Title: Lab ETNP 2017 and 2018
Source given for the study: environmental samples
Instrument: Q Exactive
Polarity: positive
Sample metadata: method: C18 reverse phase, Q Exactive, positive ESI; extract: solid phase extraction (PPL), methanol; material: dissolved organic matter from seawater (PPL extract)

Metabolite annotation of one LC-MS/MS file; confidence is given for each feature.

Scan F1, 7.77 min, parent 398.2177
m/z 257.153;330 C17H21O2+, 285.149;511 C18H21O3+, 303.160;553 C18H23O4+, 307.154;297 C17H23O5+, 317.175;525 C19H25O4+, 321.169;475 C18H25O5+, 331.153;325 C19H23O5+, 335.185;601 C19H27O5+, 345.170;686 C20H25O5+, 349.164;565 C19H25O6+, 363.142;294, 363.180;999 C20H27O6+, 381.152;364, 381.195;700.
What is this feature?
Ion C20H32NO7+, likely [M+NH4]+ of C20H28O7; structure open. Confidence 0.97.

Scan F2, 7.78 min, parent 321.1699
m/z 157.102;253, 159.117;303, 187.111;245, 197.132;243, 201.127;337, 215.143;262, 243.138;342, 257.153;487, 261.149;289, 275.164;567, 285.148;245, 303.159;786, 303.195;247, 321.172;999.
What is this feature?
Unknown.

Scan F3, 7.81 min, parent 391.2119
m/z 149.024;999 C8H5O3+, 157.101;142 C12H13+, 229.123;140 C15H17O2+, 285.149;170 C18H21O3+, 285.184;168 C19H25O2+, 295.133;140 C19H19O3+, 295.169;194 C20H23O2+, 313.143;150 C19H21O4+, 313.180;150 C20H25O3+, 345.207;147 C21H29O4+, 355.190;164 C22H27O4+, 359.149;143, 373.163;179, 373.203;279.
Best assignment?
The ion is C22H31O6+. Confidence 1.00.

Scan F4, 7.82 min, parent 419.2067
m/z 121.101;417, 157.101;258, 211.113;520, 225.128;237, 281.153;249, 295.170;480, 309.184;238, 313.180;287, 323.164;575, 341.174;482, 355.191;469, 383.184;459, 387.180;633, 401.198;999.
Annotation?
No annotation.

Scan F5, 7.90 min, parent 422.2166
m/z 281.153;270 C19H21O2+, 299.163;295 C19H23O3+, 309.148;207 C20H21O3+, 327.158;336 C20H23O4+, 341.175;418 C21H25O4+, 341.210;162, 345.170;218 C20H25O5+, 355.153;139 C21H23O5+, 359.186;489 C21H27O5+, 369.169;266 C22H25O5+, 373.164;412 C21H25O6+, 387.178;772, 387.220;376, 405.191;999 C22H29O7+.
Annotation?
Ion C22H32NO7+, likely [M+NH4]+ of C22H28O7; structure open. Confidence 0.94.

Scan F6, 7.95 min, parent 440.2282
m/z 173.096;240 C12H13O+, 281.153;254 C19H21O2+, 285.149;249, 327.158;385 C20H23O4+, 345.171;592 C20H25O5+, 359.186;343 C21H27O5+, 363.180;274 C20H27O6+, 373.162;428, 377.196;308 C21H29O6+, 387.180;467 C22H27O6+, 387.221;207, 391.176;712 C21H27O7+, 405.190;999 C22H29O7+, 423.207;553.
Identity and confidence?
Ion C22H34NO8+, likely [M+NH4]+ of C22H30O8; structure open. Confidence 0.96.

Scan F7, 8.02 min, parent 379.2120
m/z 157.102;767 C12H13+, 185.133;747 C14H17+, 227.143;826 C16H19O+, 255.138;884, 273.149;856 C17H21O3+, 283.168;901 C19H23O2+, 301.144;883 C18H21O4+, 301.179;999 C19H25O3+, 343.190;795 C21H27O4+, 347.147;737, 347.187;798 C20H27O5+, 361.164;740, 361.201;879 C21H29O5+, 362.169;755.
Which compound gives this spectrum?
The ion is C21H31O6+. Confidence 1.00.

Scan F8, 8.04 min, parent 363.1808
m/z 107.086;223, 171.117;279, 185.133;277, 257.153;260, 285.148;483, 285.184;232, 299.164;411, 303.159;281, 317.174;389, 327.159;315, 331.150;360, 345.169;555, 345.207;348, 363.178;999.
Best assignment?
Unassigned.

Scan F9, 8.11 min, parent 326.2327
m/z 81.070;58 C6H9+, 93.070;85 C7H9+, 97.065;70 C6H9O+, 107.086;79 C8H11+, 111.044;69, 121.101;44 C9H13+, 149.133;715 C11H17+, 167.143;222 C11H19O+, 184.170;379, 250.217;51, 266.211;431 C16H28NO2+, 276.195;46, 294.206;999 C17H28NO3+, 326.231;264 C18H32NO4+ precursor.
What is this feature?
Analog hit: FA 11:1 amide of valine | [M+H]+ | delta +42.0106 | +C2H2O. 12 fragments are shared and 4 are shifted. Ion C18H32NO4+, neutral C18H31NO4. The link is tentative.

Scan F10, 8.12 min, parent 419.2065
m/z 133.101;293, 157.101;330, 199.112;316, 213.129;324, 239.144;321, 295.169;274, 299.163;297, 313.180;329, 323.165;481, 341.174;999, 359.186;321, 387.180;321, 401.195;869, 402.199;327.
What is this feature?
Unassigned.

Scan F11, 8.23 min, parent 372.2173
m/z 171.118;14 C13H15+, 199.148;74 C15H19+, 213.128;12 C15H17O+, 270.113;33 C16H16NO3+, 277.144;35 C16H21O4+, 295.154;16, 308.201;27 C21H26NO+, 319.193;16, 326.212;45 C21H28NO2+, 336.196;126 C22H26NO2+, 337.203;18, 354.170;14, 354.208;202 C22H28NO3+, 372.218;999 C22H30NO4+ precursor.
Which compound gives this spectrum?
The ion is C22H30NO4+. Confidence 1.00.

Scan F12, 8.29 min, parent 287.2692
m/z 88.076;23, 226.217;999 C14H28NO+, 270.243;129 C16H32NO2+, 287.269;217 C16H35N2O2+ precursor.
What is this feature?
Ion C16H35N2O2+, likely [M+H]+ of C16H34N2O2; structure open. Confidence 0.99.
Ranked candidates for C16H34N2O2 [M+H]+: 0.23 N-[2-(2-hydroxyethylamino)ethyl]dodecanamide, CCCCCCCCCCCC(=O)NCCNCCO | 0.77 not listed

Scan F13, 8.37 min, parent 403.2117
m/z 105.070;129 C8H9+, 107.086;126 C8H11+, 121.101;135 C9H13+, 197.132;132 C15H17+, 225.127;129 C16H17O+, 283.169;160 C19H23O2+, 297.147;129, 325.181;138 C21H25O3+, 339.195;155 C22H27O3+, 343.191;174 C21H27O4+, 357.208;161, 367.189;151 C23H27O4+, 385.201;374 C23H29O5+, 403.212;999 C23H31O6+ precursor.
Identity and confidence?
The ion is C23H31O6+. Confidence 1.00.

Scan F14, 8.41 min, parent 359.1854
m/z 183.118;71 C14H15+, 197.132;61 C15H17+, 199.111;69 C14H15O+, 256.227;132, 271.169;128 C18H23O2+, 281.152;417, 295.169;69 C20H23O2+, 299.165;261 C19H23O3+, 309.148;62 C20H21O3+, 313.180;166 C20H25O3+, 327.160;197 C20H23O4+, 341.174;522 C21H25O4+, 341.212;99, 359.184;999 C21H27O5+ precursor.
Best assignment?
The ion is C21H27O5+. Confidence 0.99.

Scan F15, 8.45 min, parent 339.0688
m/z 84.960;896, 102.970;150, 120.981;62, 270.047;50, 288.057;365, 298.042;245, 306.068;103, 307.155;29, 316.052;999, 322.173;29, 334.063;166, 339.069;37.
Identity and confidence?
Unknown.

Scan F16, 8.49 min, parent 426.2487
m/z 277.142;208 C16H21O4+, 289.107;246, 291.159;290 C17H23O4+, 313.144;108 C19H21O4+, 331.154;170 C19H23O5+, 349.165;170 C19H25O6+, 349.202;109 C20H29O5+, 359.185;200 C21H27O5+, 363.180;197 C20H27O6+, 377.157;264, 377.196;999 C21H29O6+, 391.174;269, 391.213;229 C22H31O6+, 409.183;297.
Identity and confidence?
Ion C22H36NO7+, likely [M+NH4]+ of C22H32O7; structure open. Confidence 0.93.

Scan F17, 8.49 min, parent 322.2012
m/z 83.049;58 C5H7O+, 105.070;22, 119.085;75 C9H11+, 173.096;34, 187.112;69 C13H15O+, 189.128;40, 227.143;59 C16H19O+, 241.159;60 C17H21O+, 259.170;27, 269.153;63 C18H21O2+, 287.164;999 C18H23O3+, 305.174;233 C18H25O4+, 322.202;123 C18H28NO4+ precursor.
Best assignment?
Ion C18H28NO4+, likely [M+NH4]+ of C18H24O4; structure open. Confidence 0.99.
Ranked candidates for C18H24O4 [M+NH4]+: 0.14 CC1=CC(=O)C(C)(CCC(=O)O)C2C3CC4CC12CC4(C)O3 | 0.13 CC(C=CC1(O)C(C)=C(C2CC2)C(=O)CC1(C)C)=CC(=O)O | 0.06 C=CCC1=C(C)C(O)(C=CC(C)=CC(=O)O)C(C)(C)CC1=O | 0.06 CC12CCC34CC3(CC(=O)O)C(=O)CCC4C1(C)CCC2=O | 0.61 not listed

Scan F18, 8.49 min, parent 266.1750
m/z 99.081;72 C6H11O+, 136.075;109 C8H10NO+, 176.107;66 C11H14NO+, 177.115;73, 192.138;93 C12H18NO+, 234.149;964 C14H20NO2+, 266.175;999 C15H24NO3+ precursor.
Which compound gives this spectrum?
The ion is C15H24NO3+. Confidence 1.00.

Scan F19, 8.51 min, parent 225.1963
m/z 81.070;8, 83.086;44 C6H11+ from *C1CCCCC1, 95.085;7, 98.096;10, 100.112;353 C6H14N+ from *NC1CCCCC1, 109.064;9, 119.086;14, 121.101;9, 123.080;8, 143.117;71 C7H15N2O+ from *NC(=O)NC1CCCCC1, 165.091;8, 169.102;10, 207.139;9, 225.196;999 C13H25N2O+ precursor.
Annotation?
[M+H]+ of C13H24N2O: Dicyclohexylurea, O=C(NC1CCCCC1)NC1CCCCC1. Confidence 0.97.
Ranked candidates for C13H24N2O [M+H]+: 0.97 Dicyclohexylurea, O=C(NC1CCCCC1)NC1CCCCC1 | 0.03 not listed

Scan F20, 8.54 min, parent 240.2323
m/z 79.054;63 C6H7+, 81.070;321 C6H9+, 83.086;76 C6H11+, 93.070;92 C7H9+, 95.086;612 C7H11+, 107.086;94 C8H11+, 109.101;184 C8H13+, 121.101;192 C9H13+, 131.085;51, 135.117;81, 177.164;72 C13H21+, 187.148;149, 223.169;159, 240.232;999 C15H30NO+ precursor.
Best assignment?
The ion is C15H30NO+. Confidence 0.99.

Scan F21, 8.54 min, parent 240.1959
m/z 79.054;107 C6H7+, 81.070;524 C6H9+, 83.086;125 C6H11+, 93.070;155 C7H9+, 95.086;999 C7H11+, 107.085;145 C8H11+, 109.101;307 C8H13+, 121.101;340 C9H13+, 135.117;122 C10H15+, 145.101;97 C11H13+, 177.164;124 C13H21+, 187.148;237 C14H19+, 223.169;248 C14H23O2+, 240.197;156 C14H26NO2+ precursor.
Which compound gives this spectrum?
The ion is C14H26NO2+. Confidence 0.99.

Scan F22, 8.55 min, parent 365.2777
m/z 95.085;16, 126.053;387 C4H9NNaO2+, 133.101;33 C10H13+, 171.117;16, 227.143;15, 240.232;230 C15H30NO+, 262.214;383 C15H29NNaO+, 287.164;16, 307.271;518 C17H36N2NaO+, 315.159;16, 319.190;32, 329.174;26, 347.186;32, 365.278;999 C19H38N2NaO3+ precursor.
Which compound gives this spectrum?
[M+Na]+ of C19H38N2O3: Lauramidopropyl betaine, CCCCCCCCCCCC(=O)NCCC[N+](C)(C)CC(=O)[O-], or an isomer much like it. Confidence 0.91.
Ranked candidates for C19H38N2O3 [M+Na]+: 0.91 Lauramidopropyl betaine, CCCCCCCCCCCC(=O)NCCC[N+](C)(C)CC(=O)[O-] | 0.09 not listed

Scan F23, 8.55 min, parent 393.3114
m/z 81.070;57 C6H9+, 95.086;45 C7H11+, 107.086;42 C8H11+, 109.065;40 C7H9O+, 121.101;39 C9H13+, 149.132;40 C11H17+, 231.211;59 C17H27+, 249.222;37 C17H29O+, 266.248;564 C17H32NO+, 333.169;35, 357.291;62 C23H37N2O+, 375.301;696 C23H39N2O2+, 376.183;35, 393.311;999 C23H41N2O3+ precursor.
Identity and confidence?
The ion is C23H41N2O3+. Confidence 0.97.

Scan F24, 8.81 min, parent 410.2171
m/z 217.123;95 C14H17O2+, 227.106;90, 245.117;259 C15H17O3+, 255.138;96, 297.148;137 C19H21O3+, 301.143;108 C18H21O4+, 315.159;261 C19H23O4+, 329.138;167 C19H21O5+, 333.170;999 C19H25O5+, 343.153;121 C20H23O5+, 347.186;104 C20H27O5+, 361.165;257 C20H25O6+, 375.178;295, 393.190;436 C21H29O7+.
What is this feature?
Ion C21H32NO7+, likely [M+NH4]+ of C21H28O7; structure open. Confidence 0.95.

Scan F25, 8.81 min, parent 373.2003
m/z 183.116;30 C14H15+, 225.129;42, 229.123;33 C15H17O2+, 239.143;34 C17H19O+, 267.172;45, 281.153;36 C19H21O2+, 295.169;86 C20H23O2+, 313.179;46 C20H25O3+, 327.195;48 C21H27O3+, 337.142;32, 337.178;32, 341.174;40 C21H25O4+, 355.190;182 C22H27O4+, 373.199;999 C22H29O5+ precursor.
Identity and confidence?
The ion is C22H29O5+. Likely class: Prenol lipids. Confidence 1.00.

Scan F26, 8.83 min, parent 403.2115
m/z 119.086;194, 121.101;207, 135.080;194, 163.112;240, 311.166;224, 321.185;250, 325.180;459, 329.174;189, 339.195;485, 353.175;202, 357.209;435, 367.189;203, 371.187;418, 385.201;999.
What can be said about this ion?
Not annotated.

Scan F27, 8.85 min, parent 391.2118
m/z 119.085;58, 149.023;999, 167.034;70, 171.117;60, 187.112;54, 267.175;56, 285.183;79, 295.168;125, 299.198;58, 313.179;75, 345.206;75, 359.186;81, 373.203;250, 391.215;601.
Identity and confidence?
Unassigned.

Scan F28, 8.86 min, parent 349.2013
m/z 193.086;489 C11H13O3+, 203.107;450 C13H15O2+, 211.148;348 C16H19+, 219.102;667 C13H15O3+, 221.117;419 C13H17O3+, 229.123;379 C15H17O2+, 257.153;999 C17H21O2+, 261.148;305 C16H21O3+, 275.164;486 C17H23O3+, 285.184;616 C19H25O2+, 303.195;442 C19H27O3+, 313.179;472 C20H25O3+, 331.190;669 C20H27O4+, 349.201;952 C20H29O5+ precursor.
What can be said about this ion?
The ion is C20H29O5+. Confidence 1.00.

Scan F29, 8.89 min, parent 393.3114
m/z 81.070;36 C6H9+, 95.086;60 C7H11+, 107.086;45 C8H11+, 109.101;37 C8H13+, 119.085;34 C9H11+, 121.101;40 C9H13+, 147.117;31 C11H15+, 149.132;35 C11H17+, 231.211;67 C17H27+, 266.248;501 C17H32NO+, 357.291;37 C23H37N2O+, 375.301;701 C23H39N2O2+, 376.183;32, 393.311;999 C23H41N2O3+ precursor.
Which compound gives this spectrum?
The ion is C23H41N2O3+. Confidence 0.97.

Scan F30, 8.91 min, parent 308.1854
m/z 99.081;242 C6H11O+, 133.065;54 C9H9O+, 151.076;115 C9H11O2+, 161.060;243 C10H9O2+, 175.075;57 C11H11O2+, 185.060;88, 193.086;888 C11H13O3+, 201.127;65 C14H17O+, 203.070;75, 213.127;82 C15H17O+, 273.149;105 C17H21O3+, 291.159;999 C17H23O4+, 291.195;65, 308.187;88 C17H26NO4+ precursor.
Annotation?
Ion C17H26NO4+, likely [M+NH4]+ of C17H22O4; structure open. Confidence 0.99.

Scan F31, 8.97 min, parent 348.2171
m/z 109.101;168 C8H13+, 111.117;236 C8H15+, 159.080;132 C11H11O+, 171.081;38, 185.096;82 C13H13O+, 203.070;94 C12H11O3+, 225.164;45 C17H21+, 267.175;45 C19H23O+, 269.190;132 C19H25O+, 285.185;42 C19H25O2+, 313.179;186 C20H25O3+, 331.155;64, 331.190;999 C20H27O4+, 348.219;30 C20H30NO4+ precursor.
Which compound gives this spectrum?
Ion C20H30NO4+, likely [M+NH4]+ of C20H26O4; structure open. Confidence 0.99.

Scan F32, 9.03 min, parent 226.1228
m/z 84.960;47, 91.054;999 C7H7+, 143.997;42, 148.075;87 C9H10NO+, 162.007;82, 181.101;102 C14H13+, 226.123;170 C15H16NO+ precursor.
Identity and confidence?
The ion is C15H16NO+. Confidence 1.00.

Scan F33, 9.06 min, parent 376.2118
m/z 197.132;55 C15H17+, 239.144;91, 256.170;113 C17H22NO+, 267.138;92 C18H19O2+, 271.169;93 C18H23O2+, 281.153;94 C19H21O2+, 284.164;278 C18H22NO2+, 299.164;183 C19H23O3+, 312.158;109 C19H22NO3+, 316.192;155, 341.174;146 C21H25O4+, 344.186;999 C20H26NO4+, 359.185;186 C21H27O5+, 376.214;891 C21H30NO5+ precursor.
Annotation?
The ion is C21H30NO5+. Confidence 0.99.
